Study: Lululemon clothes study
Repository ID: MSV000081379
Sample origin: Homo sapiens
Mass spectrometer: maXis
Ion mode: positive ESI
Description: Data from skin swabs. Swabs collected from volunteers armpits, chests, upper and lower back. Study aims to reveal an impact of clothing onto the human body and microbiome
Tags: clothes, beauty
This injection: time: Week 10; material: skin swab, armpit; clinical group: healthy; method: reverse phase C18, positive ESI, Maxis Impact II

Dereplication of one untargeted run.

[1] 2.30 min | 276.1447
strong (>30%): 148.061 [C5H10NO4+] 258.135 [C12H20NO5+]
medium (5-30%): 102.056 [C4H8NO2+] 111.082 [C7H11O+] 130.051 [C5H8NO3+] 259.137 276.144 [C12H22NO6+ (precursor)]
weak (<5%): 84.045 101.063 131.054 149.063 212.127 240.123 [C12H18NO4+] 241.139 257.150 258.063 258.315 260.138
Ion C12H22NO6+, likely [M+H]+ of C12H21NO6; structure open.
Possible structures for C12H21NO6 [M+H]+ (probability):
  CCCC(O)CCC(=O)NC(CCC(=O)O)C(=O)O (in silico) (0.08)
  2-(3-hydroxyheptanoylamino)pentanedioic acid, CCCCC(O)CC(=O)NC(CCC(=O)O)C(=O)O (in silico) (0.08)
  not listed (0.84)

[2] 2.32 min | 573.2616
strong (>30%): 298.127
medium (5-30%): 195.100 209.051 [C7H10N2NaO4+] 225.107 257.052 257.101 280.116 282.969 297.129 299.131 300.124 311.133 325.199 331.144 [C12H24N2NaO7+] 332.098 343.222 377.161 487.734
Ion C24H42N2NaO12+, likely [2M+Na]+ of C12H21NO6; structure open. Likely class: Carboxylic acids and derivatives. Another ion of the same compound would help confirm this.

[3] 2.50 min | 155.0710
strong (>30%): 85.066 [C5H9O+] 127.077 [C7H11O2+] 155.072 [C8H11O3+ (precursor)]
medium (5-30%): 81.069 [C6H9+] 85.045 86.069 95.086 109.019 109.064 [C7H9O+] 111.082 [C7H11O+] 111.120 113.963 128.063 133.033 143.064
weak (<5%): 93.077 96.940 99.063
Composition C8H11O3+; not identified further.

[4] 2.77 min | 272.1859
strong (>30%): 272.186 [C14H26NO4+ (precursor)]
medium (5-30%): 85.029 [C4H5O2+] 213.113 [C11H17O4+]
weak (<5%): 84.931 85.012 96.093 107.092 111.082 [C7H11O+] 144.101 [C7H14NO2+] 147.079 [C10H11O+] 154.097 160.138 162.008 201.124 214.115 225.145 236.167 [C14H22NO2+] 263.136
[M+H]+ of CAR 7:1, C14H25NO4 (rule-based lipid annotation).

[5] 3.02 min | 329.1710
strong (>30%): 129.067 [C5H9N2O2+] 147.078 [C5H11N2O3+]
medium (5-30%): 95.086 [C7H11+] 130.051 [C5H8NO3+] 137.096 [C9H13O+] 155.107 [C9H15O2+] 183.101 [C10H15O3+] 329.172 [C15H25N2O6+ (precursor)]
weak (<5%): 83.061 84.046 101.071 109.098 113.059 131.053 138.102 148.078 293.174 311.163
Composition C15H25N2O6+; not identified further.

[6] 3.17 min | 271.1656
strong (>30%): 130.051 [C5H8NO3+] 147.077 [C5H11N2O3+] 271.166 [C13H23N2O4+ (precursor)]
medium (5-30%): 84.046 [C4H6NO+] 101.072 [C4H9N2O+] 125.097 [C8H13O+] 129.066 [C5H9N2O2+] 225.160 [C12H21N2O2+] 254.140 [C13H20NO4+]
weak (<5%): 83.060 [C4H7N2+] 97.103 [C7H13+] 131.055 142.123 [C8H16NO+] 143.126 148.084 226.143 [C12H20NO3+] 253.155 [C13H21N2O3+] 255.145
Composition C13H23N2O4+; not identified further.

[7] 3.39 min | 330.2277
strong (>30%): 330.227 [C17H32NO5+ (precursor)]
medium (5-30%): 85.029 [C4H5O2+] 96.089 109.104 116.073 125.070 127.111 [C8H15O+] 149.061 [C9H9O2+] 158.071 159.051 181.035 255.087 265.165 281.111 287.124 292.202 313.142 328.656
Level 3: CAR 10:1;O | C17H31NO5 | [M+H]+.

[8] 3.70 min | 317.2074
strong (>30%): 130.051 [C5H8NO3+] 147.078 [C5H11N2O3+] 282.173 [C15H24NO4+] 317.207 [C15H29N2O5+ (precursor)]
medium (5-30%): 97.064 [C6H9O+] 101.072 [C4H9N2O+] 129.066 [C5H9N2O2+] 135.118 [C10H15+] 148.078 [C9H10NO+] 153.128 [C10H17O+] 170.153 [C10H20NO+] 171.160 173.056 [C6H9N2O4+] 188.164 [C10H22NO2+] 283.175 299.196 [C15H27N2O4+] 300.198 315.178
Ion C15H29N2O5+, likely [M+H]+ of C15H28N2O5; structure open.
Possible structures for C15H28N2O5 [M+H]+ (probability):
  3-hydroxydecanoyl glutamine, CCCCCCCC(O)CC(=O)NC(CCC(N)=O)C(=O)O (in silico) (0.09)
  NC(=O)CCC(NC(=O)CCCCCCCCCO)C(=O)O (in silico) (0.04)
  not listed (0.87)

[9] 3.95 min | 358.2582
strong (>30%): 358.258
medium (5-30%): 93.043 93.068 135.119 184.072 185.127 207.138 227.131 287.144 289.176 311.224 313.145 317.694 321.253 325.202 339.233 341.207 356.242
No annotation.

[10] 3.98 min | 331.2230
strong (>30%): 130.050 [C5H8NO3+] 147.078 [C5H11N2O3+] 167.143 [C11H19O+] 296.183 [C16H26NO4+] 313.213 [C16H29N2O4+] 314.213 331.222 [C16H31N2O5+ (precursor)]
medium (5-30%): 102.055 [C4H8NO2+] 129.066 [C5H9N2O2+] 131.052 158.151 261.217 [C13H29N2O3+] 267.212 272.193 289.065 295.199 [C16H27N2O3+] 313.177 313.277
Ion C16H31N2O5+, likely [M+H]+ of C16H30N2O5; structure open. Likely class: Carboxylic acids and derivatives.

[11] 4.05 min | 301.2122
strong (>30%): 129.066 [C5H9N2O2+] 130.050 [C5H8NO3+] 147.076 [C5H11N2O3+] 301.212 [C15H29N2O4+ (precursor)]
medium (5-30%): 83.060 [C4H7N2+] 85.027 [C4H5O2+] 102.055 [C4H8NO2+] 131.052 137.062 [C8H9O2+] 137.132 [C10H17+] 148.078 153.127 [C10H17O+] 171.158 172.172 [C10H22NO+] 283.204 [C15H27N2O3+] 284.190
weak (<5%): 243.159 [C13H23O4+] 299.203
Ion C15H29N2O4+, likely [M+H]+ of C15H28N2O4; structure open.
Possible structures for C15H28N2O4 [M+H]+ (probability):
  Gln-C10:0, CCCCCCCCCC(=O)NC(CCC(N)=O)C(=O)O (0.30)
  not listed (0.70)

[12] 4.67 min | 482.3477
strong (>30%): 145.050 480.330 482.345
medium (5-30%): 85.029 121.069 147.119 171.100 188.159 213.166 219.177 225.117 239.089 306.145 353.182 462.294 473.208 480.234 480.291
Not annotated.

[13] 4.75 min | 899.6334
strong (>30%): 414.301 [C26H40NO3+] 415.304 432.311 [C26H42NO4+] 450.324 [C26H44NO5+]
medium (5-30%): 201.163 [C15H21+] 215.180 [C16H23+] 321.256 339.266 340.274 416.309 433.314 451.325 899.635 [C52H87N2O10+ (precursor)]
weak (<5%): 175.147 [C13H19+] 243.212 252.160 [C14H22NO3+] 257.186 386.289
Composition C52H87N2O10+; not identified further.

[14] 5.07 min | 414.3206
strong (>30%): 414.321 [C23H44NO5+ (precursor)]
medium (5-30%): 85.028 [C4H5O2+] 93.079 121.098 127.105 145.048 [C6H9O4+] 149.139 151.113 [C10H15O+] 191.181 [C14H23+] 211.208 [C14H27O+] 217.277 236.213 239.148 308.169 310.272 [C19H36NO2+] 392.210 398.259 412.304
Level 3: CAR 16:1;O | C23H43NO5 | [M+H]+. Only the carbons, unsaturation and extra oxygens of the chain are known.

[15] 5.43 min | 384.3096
strong (>30%): 384.311 [C22H42NO4+ (precursor)]
medium (5-30%): 85.027 [C4H5O2+] 86.038 112.076 [C6H10NO+] 171.140 [C10H19O2+] 173.091 175.109 206.157 223.219 276.173 282.313 [C19H40N+] 289.712 318.128 325.236 [C19H33O4+] 326.224 365.134 382.140 382.289
acylcarnitine; CAR 15:1; C22H41NO4; [M+H]+. The chain is known only by its carbons and double bonds.

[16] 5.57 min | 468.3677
strong (>30%): 468.370 [C27H50NO5+ (precursor)]
medium (5-30%): 85.029 [C4H5O2+] 109.105 123.122 127.109 187.120 189.097 191.057 207.139 [C13H19O2+] 271.253 280.272 310.158 321.211 333.214 343.157 353.231 [C20H33O5+] 453.340 466.302
Level 3: CAR 20:2;O | C27H49NO5 | [M+H]+.

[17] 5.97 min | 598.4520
strong (>30%): 157.122 [C9H17O2+] 581.427 [C30H61O10+] 598.455 [C30H64NO10+ (precursor)]
medium (5-30%): 99.081 [C6H11O+] 115.075 [C6H11O2+] 117.093 [C6H13O2+] 175.130 215.166 [C12H23O3+] 233.175 [C12H25O4+] 273.209 582.432
weak (<5%): 283.123 307.205 [C22H27O+] 309.222 [C22H29O+] 325.236 [C19H33O4+] 331.246 408.301 561.363
Ion C30H64NO10+, likely [M+NH4]+ of C30H60O10; structure open.
Possible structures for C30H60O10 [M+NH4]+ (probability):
  C=CCOCC(C)OCC(C)OCC(C)OCC(C)OCC(C)OCC(C)OCC(C)OCC(C)OCC(C)O (in silico) (0.10)
  C=CCOC(C)COC(C)COC(C)COC(C)COC(C)COC(C)COC(C)COC(C)COC(C)CO (in silico) (0.05)
  CCC(C)(C)C(=O)OCC(C)OCC(C)OCC(C)OCC(C)OCC(C)OCC(C)OCC(C)OCC(C)O (0.03)
  not listed (0.82)

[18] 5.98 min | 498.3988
strong (>30%): 173.153 [C10H21O2+] 231.193 481.374 [C25H53O8+] 498.399 [C25H56NO8+ (precursor)]
medium (5-30%): 101.095 [C6H13O+] 115.114 [C7H15O+] 117.093 159.140 [C9H19O2+] 173.107 175.132 [C9H19O3+] 191.166 [C10H23O3+] 215.163 [C12H23O3+] 232.203 252.194 [C15H26NO2+] 291.212 292.233 313.219 482.377
Ion C25H56NO8+, likely [M+NH4]+ of C25H52O8; structure open. Likely class: Organooxygen compounds.
Possible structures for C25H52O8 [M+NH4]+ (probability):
  CCCCOCC(C)OCC(C)OCC(C)OCC(C)OCC(C)OCC(C)OCC(C)O (0.30)
  CC(C)COC(C)COC(C)COC(C)COC(C)COC(C)COC(C)COC(C)CO (0.12)
  CCCCCC(O)COC(C)COC(C)COC(C)COC(C)COC(C)COC(C)CO (0.10)
  CCCCOC(C)COC(C)COC(C)COC(C)COC(C)COC(C)COC(C)CO (0.09)
  CCC(C)OCC(C)OCC(C)OCC(C)OCC(C)OCC(C)OCC(C)OCC(C)O (0.06)
  not listed (0.33)

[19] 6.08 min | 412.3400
strong (>30%): 412.341 [C24H46NO4+ (precursor)]
medium (5-30%): 85.028 [C4H5O2+] 94.066 [C6H8N+] 109.072 117.092 [C6H13O2+] 193.116 215.031 225.257 [C16H33+] 227.129 [C12H19O4+] 232.038 251.205 263.116 269.253 270.176 353.274 354.272 393.160 393.327
acylcarnitine; CAR 17:1; C24H45NO4; [M+H]+.

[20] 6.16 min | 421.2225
strong (>30%): 341.264 [C18H38NaO4+] 342.269
medium (5-30%): 419.167 419.180 421.219 [C18H38NaO7S+ (precursor)]
weak (<5%): 85.026 165.097 198.146 225.110 241.150 245.146 292.157 343.273 365.258 401.216 405.303 415.482 419.232
Ion C18H38NaO7S+, likely [M+Na]+ of C18H38O7S; structure open. Likely class: Organic sulfuric acids and derivatives.
Possible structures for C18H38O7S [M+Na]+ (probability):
  2-[2-(2-dodecoxyethoxy)ethoxy]ethyl hydrogen sulfate, CCCCCCCCCCCCOCCOCCOCCOS(=O)(=O)O (0.51)
  not listed (0.49)
